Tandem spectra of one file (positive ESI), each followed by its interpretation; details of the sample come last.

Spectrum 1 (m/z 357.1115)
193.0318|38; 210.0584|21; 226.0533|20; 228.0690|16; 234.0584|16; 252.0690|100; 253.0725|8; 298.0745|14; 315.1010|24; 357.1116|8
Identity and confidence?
C15H21N2O6S+; most likely C15H20N2O6S as [M+H]+. No structure assigned. Likely class: Carboxylic acids and derivatives. Estimated probability 0.99. Retention 2.0 min.
Peak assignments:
  193.0318 C10H9O2S+
  210.0584 C10H12NO2S+
  226.0533 C10H12NO3S+
  228.0690 C10H14NO3S+
  234.0584 C12H12NO2S+
  252.0690 C12H14NO3S+
  298.0745 C13H16NO5S+ (loss of C2H5NO)
  315.1010 C13H19N2O5S+ (loss of C2H2O)
  357.1116 C15H21N2O6S+ precursor

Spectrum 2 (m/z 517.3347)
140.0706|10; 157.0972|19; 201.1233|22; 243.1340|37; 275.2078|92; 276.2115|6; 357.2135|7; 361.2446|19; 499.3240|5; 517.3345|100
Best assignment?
C23H45N6O7+; most likely C23H44N6O7 as [M+H]+. No structure assigned. Estimated probability 0.99. Retention 2.0 min.
Peak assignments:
  140.0706 C7H10NO2+
  157.0972 C7H13N2O2+
  201.1233 C9H17N2O3+
  275.2078 C12H27N4O3+
  357.2135 C16H29N4O5+
  361.2446 C16H33N4O5+
  499.3240 C23H43N6O6+ (loss of H2O)
  517.3345 C23H45N6O7+ precursor

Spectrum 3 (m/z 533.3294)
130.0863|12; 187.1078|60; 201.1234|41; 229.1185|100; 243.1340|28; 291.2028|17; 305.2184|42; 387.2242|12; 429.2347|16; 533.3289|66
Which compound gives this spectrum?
C23H45N6O8+; most likely C23H44N6O8 as [M+H]+. No structure assigned. Estimated probability 0.99. Retention 2.0 min.
Peak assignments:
  130.0863 C6H12NO2+
  187.1078 C8H15N2O3+
  201.1234 C9H17N2O3+
  291.2028 C12H27N4O4+
  305.2184 C13H29N4O4+
  387.2242 C17H31N4O6+
  429.2347 C19H33N4O7+
  533.3289 C23H45N6O8+ precursor

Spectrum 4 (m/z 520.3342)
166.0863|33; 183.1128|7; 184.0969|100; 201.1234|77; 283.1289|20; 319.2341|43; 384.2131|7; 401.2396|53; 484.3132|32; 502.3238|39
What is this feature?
C23H46N5O8+; most likely C23H45N5O8 as [M+H]+. No structure assigned. Estimated probability 0.98. Retention 2.0 min.
Peak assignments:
  166.0863 C9H12NO2+
  183.1128 C9H15N2O2+
  184.0969 C9H14NO3+
  201.1234 C9H17N2O3+
  283.1289 C13H19N2O5+
  319.2341 C14H31N4O4+
  401.2396 C18H33N4O6+
  484.3132 C23H42N5O6+ (loss of 2 H2O)
  502.3238 C23H44N5O7+ (loss of H2O)

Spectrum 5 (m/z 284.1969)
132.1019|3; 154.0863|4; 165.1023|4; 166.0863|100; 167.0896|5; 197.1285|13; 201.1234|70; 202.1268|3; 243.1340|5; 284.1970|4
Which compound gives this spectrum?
The ion is C14H26N3O3+. This ion alone may not settle the call. Estimated probability 0.91. Retention 2.0 min.
Peak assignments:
  165.1023 C9H13N2O+
  166.0863 C9H12NO2+
  197.1285 C10H17N2O2+ (loss of C4H9NO)
  201.1234 C9H17N2O3+ (loss of C5H9N)
  284.1970 C14H26N3O3+ precursor

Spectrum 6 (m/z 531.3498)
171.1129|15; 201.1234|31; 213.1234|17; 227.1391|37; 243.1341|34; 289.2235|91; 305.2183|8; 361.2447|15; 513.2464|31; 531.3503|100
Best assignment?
C24H47N6O7+; most likely C24H46N6O7 as [M+H]+. No structure assigned. Estimated probability 0.95. Retention 2.0 min.
Peak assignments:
  171.1129 C8H15N2O2+
  201.1234 C9H17N2O3+
  213.1234 C10H17N2O3+
  227.1391 C11H19N2O3+
  289.2235 C13H29N4O3+
  305.2183 C13H29N4O4+
  361.2447 C16H33N4O5+
  531.3503 C24H47N6O7+ precursor
Possible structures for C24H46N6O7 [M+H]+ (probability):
  CC(=O)NCCCCCNC(=O)CCC(=O)N(O)CCCCCNC(=O)CCC(=O)N(O)CCCCN (in silico) 0.07
  CC(=O)N(O)CCCCCNC(=O)CCC(=O)N(O)CCCCCNC(=O)CCC(=O)NCCCCN (in silico) 0.05
  something else 0.88

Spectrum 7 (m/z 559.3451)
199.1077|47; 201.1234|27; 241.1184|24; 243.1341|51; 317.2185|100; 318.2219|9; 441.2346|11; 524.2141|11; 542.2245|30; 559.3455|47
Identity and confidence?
[M+H]+ of C25H46N6O8; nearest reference CC(=O)N(O)CCCCCNC(=O)CCC(=O)N(O)CCCCCNC(=O)CCC(=O)NCCCCNC=O, or a close isomer. Retention 2.1 min.
Peak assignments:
  317.2185 C14H29N4O4+
  441.2346 C20H33N4O7+
  559.3455 C25H47N6O8+ precursor

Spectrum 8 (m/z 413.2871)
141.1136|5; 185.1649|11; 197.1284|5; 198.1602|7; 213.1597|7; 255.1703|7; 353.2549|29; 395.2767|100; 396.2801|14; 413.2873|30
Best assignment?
Level 3: C19H36N6O4 | [M+H]+ | Leupeptin analogue LVR (or VLR) or isomer | C(=O)(NC(C(=O)NC(C=O)CCCN=C(N)N)C(C)C)C(CC(C)C)NC(C)=O. Retention 2.1 min.
Peak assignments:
  198.1602 C10H20N3O+
  255.1703 C13H23N2O3+
  353.2549 C18H33N4O3+ (loss of CH4N2O)
  395.2767 C19H35N6O3+ (loss of H2O)
  413.2873 C19H37N6O4+ precursor

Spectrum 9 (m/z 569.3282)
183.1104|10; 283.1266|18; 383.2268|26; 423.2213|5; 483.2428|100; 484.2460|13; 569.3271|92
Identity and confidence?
C24H46N6NaO8+; most likely C24H46N6O8 as [M+Na]+. No structure assigned. Estimated probability 0.99. Retention 2.1 min.
Peak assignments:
  183.1104 C7H16N2NaO2+
  483.2428 C20H36N4NaO8+ (loss of C4H10N2)
  569.3271 C24H46N6NaO8+ precursor
Possible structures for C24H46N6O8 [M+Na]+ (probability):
  CC(=O)N(O)CCCCCNC(=O)CCC(=O)N(O)CCCCCNC(=O)CCC(=O)N(O)CCCCN 0.49
  CC(=O)N(O)CCCCN=C(O)CCC(=O)N(O)CCCCCN=C(O)CCC(=O)N(O)CCCCCN 0.06
  something else 0.45

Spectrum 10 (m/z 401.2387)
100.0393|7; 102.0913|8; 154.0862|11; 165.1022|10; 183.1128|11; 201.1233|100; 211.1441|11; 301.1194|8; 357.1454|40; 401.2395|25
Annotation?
The ion is C18H33N4O6+. Estimated probability 1.00. Retention 2.3 min.
Peak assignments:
  100.0393 C4H6NO2+
  102.0913 C5H12NO+
  154.0862 C8H12NO2+
  165.1022 C9H13N2O+
  183.1128 C9H15N2O2+
  201.1233 C9H17N2O3+
  211.1441 C11H19N2O2+
  401.2395 C18H33N4O6+ precursor

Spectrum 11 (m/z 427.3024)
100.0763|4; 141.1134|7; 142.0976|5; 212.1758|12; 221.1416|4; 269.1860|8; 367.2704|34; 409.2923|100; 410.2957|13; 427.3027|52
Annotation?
C20H38N6O4, [M+H]+: leupeptin or an isomer (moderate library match). C(C(C)C)C(NC(C)=O)C(=O)NC(CC(C)C)C(=O)NC(C=O)CCCN=C(N)N. Retention 2.3 min.
Peak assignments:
  141.1134 C6H13N4+
  142.0976 C6H12N3O+
  212.1758 C11H22N3O+
  269.1860 C14H25N2O3+
  367.2704 C19H35N4O3+ (loss of CH4N2O)
  409.2923 C20H37N6O3+ (loss of H2O)
  427.3027 C20H39N6O4+ precursor

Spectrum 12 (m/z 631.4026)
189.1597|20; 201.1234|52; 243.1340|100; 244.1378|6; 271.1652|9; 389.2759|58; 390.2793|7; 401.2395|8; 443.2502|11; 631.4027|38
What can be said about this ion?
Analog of deferoxamine (CC(=O)N(O)CCCCCNC(=O)CCC(=O)N(O)CCCCCNC(=O)CCC(=O)N(O)CCCCCN); mass difference +70.0419, +C4H6O. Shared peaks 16, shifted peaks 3. So [M+H]+ of C29H54N6O9. The formula is firmer than the structure. Retention 2.5 min.
Peak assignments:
  189.1597 C9H21N2O2+
  201.1234 C9H17N2O3+
  389.2759 C18H37N4O5+
  401.2395 C18H33N4O6+
  443.2502 C20H35N4O7+
  631.4027 C29H55N6O9+ precursor

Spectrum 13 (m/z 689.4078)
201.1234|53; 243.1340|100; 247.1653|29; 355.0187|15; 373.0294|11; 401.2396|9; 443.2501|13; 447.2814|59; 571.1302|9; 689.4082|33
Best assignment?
C31H57N6O11+; most likely C31H56N6O11 as [M+H]+. No structure assigned. Likely class: Fatty Acyls. Estimated probability 0.97. Retention 2.5 min.
Peak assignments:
  201.1234 C9H17N2O3+
  447.2814 C20H39N4O7+
  689.4082 C31H57N6O11+ precursor

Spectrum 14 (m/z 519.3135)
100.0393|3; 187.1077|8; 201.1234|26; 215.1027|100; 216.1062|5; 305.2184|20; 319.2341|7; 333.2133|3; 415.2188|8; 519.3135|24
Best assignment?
C22H43N6O8+; most likely C22H42N6O8 as [M+H]+. No structure assigned. Estimated probability 1.00. Retention 2.5 min.
Peak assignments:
  187.1077 C8H15N2O3+
  201.1234 C9H17N2O3+
  215.1027 C9H15N2O4+
  305.2184 C13H29N4O4+
  319.2341 C14H31N4O4+
  415.2188 C18H31N4O7+
  519.3135 C22H43N6O8+ precursor

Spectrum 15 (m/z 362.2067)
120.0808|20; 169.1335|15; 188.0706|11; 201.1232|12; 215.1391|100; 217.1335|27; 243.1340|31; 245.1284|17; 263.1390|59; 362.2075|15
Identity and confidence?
C19H28N3O4+; most likely C19H27N3O4 as [M+H]+. No structure assigned. Estimated probability 0.92. Retention 2.5 min.
Peak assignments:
  120.0808 C8H10N+
  169.1335 C9H17N2O+
  188.0706 C11H10NO2+
  201.1232 C9H17N2O3+
  215.1391 C10H19N2O3+
  217.1335 C13H17N2O+
  243.1340 C11H19N2O4+
  245.1284 C14H17N2O2+
  263.1390 C14H19N2O3+ (loss of C5H9NO)
  362.2075 C19H28N3O4+ precursor
Possible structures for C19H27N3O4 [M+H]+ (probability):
  Val-Pro-Phe, CC(C)C(N)C(=O)N1CCCC1C(=O)NC(Cc1ccccc1)C(=O)O 0.49
  Val-Phe-Pro, CC(C)C(N)C(=O)NC(Cc1ccccc1)C(=O)N1CCCC1C(=O)O 0.04
  Phe-Pro-Val, CC(C)C(NC(=O)C1CCCN1C(=O)C(N)Cc1ccccc1)C(=O)O 0.04
  something else 0.43

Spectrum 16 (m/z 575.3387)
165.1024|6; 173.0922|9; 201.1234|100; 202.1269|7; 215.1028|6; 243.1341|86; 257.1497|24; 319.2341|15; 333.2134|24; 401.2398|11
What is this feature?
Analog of deferoxamine (CC(=O)N(O)CCCCCNC(=O)CCC(=O)N(O)CCCCCNC(=O)CCC(=O)N(O)CCCCCN); mass difference +13.9793, +O -H2. 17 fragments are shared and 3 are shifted. Ion C25H47N6O9+, neutral C25H46N6O9. The scaffold is a hypothesis. Retention 2.6 min.
Peak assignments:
  165.1024 C9H13N2O+
  201.1234 C9H17N2O3+
  319.2341 C14H31N4O4+
  333.2134 C14H29N4O5+
  401.2398 C18H33N4O6+

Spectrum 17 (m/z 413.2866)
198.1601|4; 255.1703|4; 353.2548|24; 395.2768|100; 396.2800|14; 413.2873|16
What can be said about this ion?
Neutral formula C19H36N6O4 ([M+H]+); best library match Leupeptin analogue LVR (or VLR), SMILES CC(=O)NC(CC(C)C)C(=O)NC(C(=O)NC(C=O)CCCN=C(N)N)C(C)C. Isomers are not excluded. Retention 2.7 min.
Peak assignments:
  198.1601 C10H20N3O+
  255.1703 C13H23N2O3+
  353.2548 C18H33N4O3+ (loss of CH4N2O)
  395.2768 C19H35N6O3+ (loss of H2O)
  413.2873 C19H37N6O4+ precursor

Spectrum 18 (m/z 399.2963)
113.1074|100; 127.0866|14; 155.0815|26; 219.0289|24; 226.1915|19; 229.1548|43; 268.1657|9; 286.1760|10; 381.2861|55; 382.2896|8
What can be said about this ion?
C20H39N4O4+; most likely C20H38N4O4 as [M+H]+. No structure assigned. Estimated probability 0.96. Retention 2.7 min.
Peak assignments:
  113.1074 C6H13N2+
  127.0866 C6H11N2O+
  155.0815 C7H11N2O2+
  226.1915 C12H24N3O+
  229.1548 C11H21N2O3+
  268.1657 C13H22N3O3+
  286.1760 C13H24N3O4+
  381.2861 C20H37N4O3+ (loss of H2O)
Possible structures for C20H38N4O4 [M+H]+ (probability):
  CC(=O)NC(CC(C)C)C(=O)NC(CC(C)C)C(=O)NC(C=O)CCCCN 0.10
  CCC(C)C(NC(C)=O)C(=O)NC(CC(C)C)C(=O)NC(C=O)CCCCN 0.04
  CCC(C)C(NC(=O)C(CC(C)C)NC(C)=O)C(=O)NC(C=O)CCCCN 0.04
  something else 0.82

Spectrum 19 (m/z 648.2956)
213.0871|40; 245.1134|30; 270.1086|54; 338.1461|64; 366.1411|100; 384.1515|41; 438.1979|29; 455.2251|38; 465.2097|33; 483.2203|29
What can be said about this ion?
C29H42N7O10+; most likely C29H41N7O10 as [M+H]+. No structure assigned. Estimated probability 0.90. Retention 2.8 min.
Peak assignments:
  213.0871 C9H13N2O4+
  384.1515 C15H22N5O7+
  438.1979 C19H28N5O7+

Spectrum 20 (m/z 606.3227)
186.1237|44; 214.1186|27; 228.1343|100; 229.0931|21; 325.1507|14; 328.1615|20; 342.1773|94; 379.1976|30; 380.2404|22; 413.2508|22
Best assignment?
C28H44N7O8+; most likely C28H43N7O8 as [M+H]+. No structure assigned. Estimated probability 1.00. Retention 2.8 min.
Peak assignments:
  186.1237 C8H16N3O2+
  214.1186 C9H16N3O3+
  228.1343 C10H18N3O3+
  229.0931 C8H13N4O4+
  325.1507 C14H21N4O5+
  328.1615 C13H22N5O5+
  342.1773 C14H24N5O5+
  379.1976 C18H27N4O5+
  413.2508 C18H33N6O5+

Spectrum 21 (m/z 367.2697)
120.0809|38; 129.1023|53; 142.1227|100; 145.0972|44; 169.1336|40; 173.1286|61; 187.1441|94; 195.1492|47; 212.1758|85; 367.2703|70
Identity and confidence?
The ion is C19H35N4O3+. Possibly formed in the source. Estimated probability 0.92. Retention 2.8 min.
Peak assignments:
  120.0809 C8H10N+
  129.1023 C6H13N2O+
  142.1227 C8H16NO+
  145.0972 C6H13N2O2+
  169.1336 C9H17N2O+
  173.1286 C8H17N2O2+
  187.1441 C9H19N2O2+
  195.1492 C11H19N2O+
  212.1758 C11H22N3O+
  367.2703 C19H35N4O3+ precursor

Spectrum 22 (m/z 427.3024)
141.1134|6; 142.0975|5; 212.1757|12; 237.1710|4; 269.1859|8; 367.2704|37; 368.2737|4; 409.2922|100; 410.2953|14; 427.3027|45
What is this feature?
Formula C20H38N6O4, ion [M+H]+. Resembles leupeptin (CC(=O)NC(CC(C)C)C(=O)NC(CC(C)C)C(=O)NC(C=O)CCCN=C(N)N) but not peak for peak; possibly an isomer. Retention 2.8 min.
Peak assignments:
  141.1134 C6H13N4+
  142.0975 C6H12N3O+
  212.1757 C11H22N3O+
  237.1710 C12H21N4O+
  269.1859 C14H25N2O3+
  367.2704 C19H35N4O3+ (loss of CH4N2O)
  409.2922 C20H37N6O3+ (loss of H2O)
  427.3027 C20H39N6O4+ precursor

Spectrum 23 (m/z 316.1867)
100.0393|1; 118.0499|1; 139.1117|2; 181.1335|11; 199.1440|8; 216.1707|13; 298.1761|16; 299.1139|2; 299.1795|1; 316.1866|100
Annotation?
C14H26N3O5+; most likely C14H25N3O5 as [M+H]+. No structure assigned. Likely class: Fatty Acyls. Estimated probability 0.93. Retention 2.9 min.
Peak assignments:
  100.0393 C4H6NO2+
  118.0499 C4H8NO3+
  139.1117 C9H15O+
  181.1335 C10H17N2O+
  199.1440 C10H19N2O2+
  216.1707 C10H22N3O2+
  298.1761 C14H24N3O4+ (loss of H2O)
  316.1866 C14H26N3O5+ precursor
Possible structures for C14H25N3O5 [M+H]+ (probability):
  NC(=NCCCCCCCCC(=O)O)NC(=O)CCC(=O)O (in silico) 0.17
  something else 0.83

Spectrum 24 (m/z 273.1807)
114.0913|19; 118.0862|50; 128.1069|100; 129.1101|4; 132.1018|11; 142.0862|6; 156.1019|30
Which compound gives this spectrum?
C13H25N2O4+; most likely C13H24N2O4 as [M+H]+. No structure assigned. Estimated probability 0.99. Retention 3.0 min.
Peak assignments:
  114.0913 C6H12NO+
  118.0862 C5H12NO2+
  128.1069 C7H14NO+
  132.1018 C6H14NO2+
  142.0862 C7H12NO2+
  156.1019 C8H14NO2+

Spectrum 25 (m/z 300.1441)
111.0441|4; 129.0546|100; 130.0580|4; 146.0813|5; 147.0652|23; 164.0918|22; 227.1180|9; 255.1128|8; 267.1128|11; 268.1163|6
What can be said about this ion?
The ion is C14H22NO6+. Estimated probability 0.95. Retention 3.1 min.
Peak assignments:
  129.0546 C6H9O3+
  146.0813 C6H12NO3+
  147.0652 C6H11O4+
  164.0918 C6H14NO4+

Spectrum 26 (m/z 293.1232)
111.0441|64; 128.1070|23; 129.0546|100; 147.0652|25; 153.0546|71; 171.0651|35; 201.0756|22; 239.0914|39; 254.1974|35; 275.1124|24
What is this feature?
The ion is C12H21O8+. Estimated probability 0.97. Retention 3.1 min.
Peak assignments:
  111.0441 C6H7O2+
  129.0546 C6H9O3+
  147.0652 C6H11O4+
  153.0546 C8H9O3+
  171.0651 C8H11O4+
  201.0756 C9H13O5+ (loss of C3H8O3)
  239.0914 C12H15O5+ (loss of 3 H2O)
  275.1124 C12H19O7+ (loss of H2O)

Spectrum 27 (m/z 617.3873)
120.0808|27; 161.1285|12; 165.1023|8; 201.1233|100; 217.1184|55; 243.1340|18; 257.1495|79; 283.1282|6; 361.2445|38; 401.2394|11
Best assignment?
C28H53N6O9+; most likely C28H52N6O9 as [M+H]+. No structure assigned. Estimated probability 0.96. Retention 3.1 min.
Peak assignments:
  120.0808 C8H10N+
  161.1285 C7H17N2O2+
  165.1023 C9H13N2O+
  201.1233 C9H17N2O3+
  217.1184 C9H17N2O4+
  283.1282 C13H19N2O5+
  361.2445 C16H33N4O5+
  401.2394 C18H33N4O6+

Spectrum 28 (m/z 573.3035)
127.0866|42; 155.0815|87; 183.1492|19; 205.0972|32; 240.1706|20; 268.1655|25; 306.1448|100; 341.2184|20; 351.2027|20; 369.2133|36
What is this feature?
C28H41N6O7+; most likely C28H40N6O7 as [M+H]+. No structure assigned. Likely class: Polypeptides. Estimated probability 1.00. Retention 3.2 min.
Peak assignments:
  127.0866 C6H11N2O+
  155.0815 C7H11N2O2+
  183.1492 C10H19N2O+
  205.0972 C11H13N2O2+
  240.1706 C12H22N3O2+
  268.1655 C13H22N3O3+
  306.1448 C15H20N3O4+
  341.2184 C16H29N4O4+
  351.2027 C17H27N4O4+
  369.2133 C17H29N4O5+
Possible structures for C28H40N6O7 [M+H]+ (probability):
  CC(C)CC(NC(=O)C1CCCN1C(=O)CN)C(=O)NC(C(=O)NC(Cc1c[nH]c2ccccc12)C(=O)O)C(C)O (in silico) 0.13
  CCC(C)C(NC(=O)C1CCCN1C(=O)CN)C(=O)NC(C(=O)NC(Cc1c[nH]c2ccccc12)C(=O)O)C(C)O (in silico) 0.04
  something else 0.83

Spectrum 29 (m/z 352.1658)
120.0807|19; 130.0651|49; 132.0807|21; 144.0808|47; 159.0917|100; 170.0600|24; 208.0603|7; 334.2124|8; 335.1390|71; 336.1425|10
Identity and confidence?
Neutral formula C20H21N3O3 ([M+H]+); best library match Trp-Phe, SMILES NC(Cc1c[nH]c2ccccc12)C(=O)NC(Cc1ccccc1)C(=O)O. Retention 3.2 min.
Peak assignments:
  120.0807 C8H10N+ phenylalanine immonium
  130.0651 C9H8N+ indolylmethyl (quinolinium)
  132.0807 C9H10N+ (piece *Cc1c[nH]c2ccccc12)
  144.0808 C10H10N+
  159.0917 C10H11N2+ tryptophan immonium
  170.0600 C11H8NO+
  335.1390 C20H19N2O3+ (loss of NH3)

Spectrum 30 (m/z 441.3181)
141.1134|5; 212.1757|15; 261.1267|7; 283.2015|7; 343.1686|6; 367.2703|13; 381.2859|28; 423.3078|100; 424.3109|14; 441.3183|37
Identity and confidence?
Level 2: Leupeptin Pr-LL | C21H40N6O4 | [M+H]+ | CCC(=O)NC(CC(C)C)C(=O)NC(CC(C)C)C(=O)NC(C=O)CCCN=C(N)N No standard was run, so an isomer is possible. Retention 3.2 min.
Peak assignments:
  141.1134 C6H13N4+
  212.1757 C11H22N3O+
  283.2015 C15H27N2O3+
  381.2859 C20H37N4O3+ (loss of CH4N2O)
  423.3078 C21H39N6O3+ (loss of H2O)
  441.3183 C21H41N6O4+ precursor

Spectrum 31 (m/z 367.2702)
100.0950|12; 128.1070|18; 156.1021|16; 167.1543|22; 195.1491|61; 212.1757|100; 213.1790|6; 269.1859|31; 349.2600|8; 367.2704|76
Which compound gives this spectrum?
The ion is C19H35N4O3+. Possibly formed in the source. Estimated probability 0.99. Retention 3.2 min.
Peak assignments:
  128.1070 C7H14NO+
  156.1021 C8H14NO2+
  167.1543 C10H19N2+
  195.1491 C11H19N2O+
  212.1757 C11H22N3O+
  269.1859 C14H25N2O3+ (loss of C5H10N2)
  349.2600 C19H33N4O2+ (loss of H2O)
  367.2704 C19H35N4O3+ precursor

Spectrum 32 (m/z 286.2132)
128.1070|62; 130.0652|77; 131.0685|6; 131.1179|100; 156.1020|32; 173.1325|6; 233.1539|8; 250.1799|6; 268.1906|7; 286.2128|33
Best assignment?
C14H28N3O3+; most likely C14H27N3O3 as [M+H]+. No structure assigned. Estimated probability 0.91. Retention 3.3 min.
Peak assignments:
  128.1070 C7H14NO+
  130.0652 C9H8N+
  131.1179 C6H15N2O+
  156.1020 C8H14NO2+
  173.1325 C13H17+
  286.2128 C14H28N3O3+ precursor

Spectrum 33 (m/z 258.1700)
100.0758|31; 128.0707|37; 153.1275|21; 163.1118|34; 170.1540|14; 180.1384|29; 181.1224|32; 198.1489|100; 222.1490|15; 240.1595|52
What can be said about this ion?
C13H24NO4+; most likely C13H23NO4 as [M+H]+. No structure assigned. Estimated probability 0.99. Retention 3.3 min.
Peak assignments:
  100.0758 C5H10NO+
  128.0707 C6H10NO2+
  153.1275 C10H17O+
  163.1118 C11H15O+ (loss of C2H9NO3)
  170.1540 C10H20NO+ (loss of C3H4O3)
  180.1384 C11H18NO+ (loss of C2H6O3)
  181.1224 C11H17O2+ (loss of C2H7NO2)
  198.1489 C11H20NO2+ (loss of C2H4O2)
  222.1490 C13H20NO2+ (loss of 2 H2O)
  240.1595 C13H22NO3+ (loss of H2O)
Possible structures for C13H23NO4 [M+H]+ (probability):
  CC(=O)NC(C)C(=O)CCCCCC(C)C(=O)O (in silico) 0.13
  something else 0.87

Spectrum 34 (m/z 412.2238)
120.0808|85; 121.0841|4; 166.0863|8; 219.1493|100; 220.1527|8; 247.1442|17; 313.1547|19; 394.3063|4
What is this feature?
C23H30N3O4+; most likely C23H29N3O4 as [M+H]+. No structure assigned. Estimated probability 0.99. Retention 3.4 min.
Peak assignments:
  120.0808 C8H10N+
  166.0863 C9H12NO2+
  219.1493 C13H19N2O+
  247.1442 C14H19N2O2+
  313.1547 C18H21N2O3+ (loss of C5H9NO)
Possible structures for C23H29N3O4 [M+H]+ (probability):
  Val-Phe-Phe, CC(C)C(N)C(=O)NC(Cc1ccccc1)C(=O)NC(Cc1ccccc1)C(=O)O 0.22
  Phe-Val-Phe, CC(C)C(NC(=O)C(N)Cc1ccccc1)C(=O)NC(Cc1ccccc1)C(=O)O 0.07
  something else 0.71

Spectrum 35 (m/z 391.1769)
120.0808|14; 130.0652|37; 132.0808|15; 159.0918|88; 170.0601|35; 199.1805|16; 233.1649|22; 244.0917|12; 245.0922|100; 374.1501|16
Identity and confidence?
[M+H]+, C22H22N4O3, NC(Cc1c[nH]c2ccccc12)C(=O)NC(Cc1c[nH]c2ccccc12)C(=O)O, H-trp-trp-oh [level 2]. Retention 3.4 min.
Peak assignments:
  120.0808 C8H10N+
  130.0652 C9H8N+ indolylmethyl (quinolinium)
  132.0808 C9H10N+ (piece *Cc1c[nH]c2ccccc12)
  159.0918 C10H11N2+ tryptophan immonium
  170.0601 C11H8NO+
  245.0922 C13H13N2O3+
  374.1501 C22H20N3O3+ (loss of NH3)

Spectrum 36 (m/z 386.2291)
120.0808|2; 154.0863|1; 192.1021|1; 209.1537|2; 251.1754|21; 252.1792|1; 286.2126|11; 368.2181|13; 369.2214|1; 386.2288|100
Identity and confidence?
Ion C18H32N3O6+; neutral C18H31N3O6, RDBE 5; structure open. Retention 3.4 min.
Peak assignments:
  120.0808 C8H10N+
  154.0863 C8H12NO2+
  192.1021 C11H14NO2+
  209.1537 C13H21O2+
  251.1754 C14H23N2O2+
  286.2126 C14H28N3O3+
  368.2181 C18H30N3O5+ (loss of H2O)
  386.2288 C18H32N3O6+ precursor

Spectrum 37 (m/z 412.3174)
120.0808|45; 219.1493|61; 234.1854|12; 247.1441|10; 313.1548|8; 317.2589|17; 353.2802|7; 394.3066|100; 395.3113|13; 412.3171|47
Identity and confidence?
Best ion formula, uncertain: C22H42N3O4+. Estimated probability 0.83. Retention 3.4 min.
Peak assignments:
  120.0808 C8H10N+
  219.1493 C13H19N2O+
  234.1854 C15H24NO+
  317.2589 C20H33N2O+ (loss of C2H9NO3)
  353.2802 C20H37N2O3+ (loss of C2H5NO)
  394.3066 C22H40N3O3+ (loss of H2O)
  412.3171 C22H42N3O4+ precursor

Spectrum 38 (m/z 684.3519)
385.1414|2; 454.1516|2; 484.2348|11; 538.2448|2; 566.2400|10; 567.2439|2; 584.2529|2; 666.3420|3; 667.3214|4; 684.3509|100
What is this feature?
Formula C34H46FN7O7 ([M+H]+), rings plus double bonds: 15. No structure assigned. Retention 3.4 min.
Peak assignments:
  454.1516 C22H21FN5O5+
  566.2400 C29H33FN5O6+
  584.2529 C29H35FN5O7+
  666.3420 C34H45FN7O6+ (loss of H2O)
  667.3214 C34H44FN6O7+ (loss of NH3)
  684.3509 C34H47FN7O7+ precursor

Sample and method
Sample origin: Streptomyces sp.
MS platform: Q Exactive
Run details: material: culture extract; medium: ISP-2 agar; method: C18 reversed phase, positive mode DDA, Q Exactive; time: 14 days; extract: methanol
Project: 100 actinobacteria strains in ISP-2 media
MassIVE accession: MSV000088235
